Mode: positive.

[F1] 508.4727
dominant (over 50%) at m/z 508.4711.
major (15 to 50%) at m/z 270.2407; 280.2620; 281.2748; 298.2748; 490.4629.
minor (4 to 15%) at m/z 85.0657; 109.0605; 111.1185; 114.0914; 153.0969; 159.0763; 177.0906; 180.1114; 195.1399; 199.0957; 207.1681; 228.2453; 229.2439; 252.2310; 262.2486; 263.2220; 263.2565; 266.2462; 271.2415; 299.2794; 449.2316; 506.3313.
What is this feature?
Tentative composition C32H62NO3+. tR 8.5 min.
Peaks:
- 508.4711 C32H62NO3+ precursor
- 490.4629 C32H60NO2+ (H2O lost)
- 298.2748 C18H36NO2+
- 280.2620 C18H34NO+
- 270.2407 C16H32NO2+
- 266.2462 C17H32NO+
- 252.2310 C16H30NO+
- 177.0906 C11H13O2+
- 114.0914 C6H12NO+
- 85.0657 C5H9O+

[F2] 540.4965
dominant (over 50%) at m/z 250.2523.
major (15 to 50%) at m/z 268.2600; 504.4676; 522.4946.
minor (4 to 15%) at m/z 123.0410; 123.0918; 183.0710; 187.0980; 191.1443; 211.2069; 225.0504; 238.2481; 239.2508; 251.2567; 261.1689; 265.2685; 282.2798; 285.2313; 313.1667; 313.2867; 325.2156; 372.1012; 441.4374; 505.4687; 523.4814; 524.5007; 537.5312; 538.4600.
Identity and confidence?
Composition C33H66NO4+; not identified further. tR 9.3 min.
Peaks:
- 282.2798 C18H36NO+
- 250.2523 C17H32N+

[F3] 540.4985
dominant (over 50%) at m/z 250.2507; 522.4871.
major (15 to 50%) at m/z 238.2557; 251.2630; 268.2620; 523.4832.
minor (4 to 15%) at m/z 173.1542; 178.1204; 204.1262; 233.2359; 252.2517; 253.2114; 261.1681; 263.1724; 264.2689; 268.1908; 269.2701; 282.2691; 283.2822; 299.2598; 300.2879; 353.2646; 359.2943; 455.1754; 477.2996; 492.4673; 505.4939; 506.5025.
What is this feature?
Composition C33H66NO4+; not identified further. tR 9.3 min.
Peaks:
- 522.4871 C33H64NO3+ (H2O lost)
- 300.2879 C18H38NO2+
- 299.2598 C18H35O3+
- 268.2620 C17H34NO+
- 268.1908 C15H26NO3+
- 264.2689 C18H34N+
- 250.2507 C17H32N+
- 173.1542 C10H21O2+

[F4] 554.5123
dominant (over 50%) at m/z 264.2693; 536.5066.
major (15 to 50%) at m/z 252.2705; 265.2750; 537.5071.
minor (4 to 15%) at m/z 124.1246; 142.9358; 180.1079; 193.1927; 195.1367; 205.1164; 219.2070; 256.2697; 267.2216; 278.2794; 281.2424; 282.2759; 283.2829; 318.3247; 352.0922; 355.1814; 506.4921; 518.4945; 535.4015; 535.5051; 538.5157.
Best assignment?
C34H68NO4+; most likely C34H67NO4 as [M+H]+. No structure assigned. Likely class: Organooxygen compounds. tR 9.5 min.
Peaks:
- 536.5066 C34H66NO3+ (H2O lost)
- 518.4945 C34H64NO2+ (2 H2O lost)
- 506.4921 C33H64NO2+ (CH4O2 lost)
- 264.2693 C18H34N+
- 195.1367 C12H19O2+

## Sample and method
Species: Homo sapiens
Mass spectrometer: maXis
Preparation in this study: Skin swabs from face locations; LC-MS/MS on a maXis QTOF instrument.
Run details: material: facial skin swab; treatment: Colgate facial cleanser; time: day 14, 4 hours after use
Project: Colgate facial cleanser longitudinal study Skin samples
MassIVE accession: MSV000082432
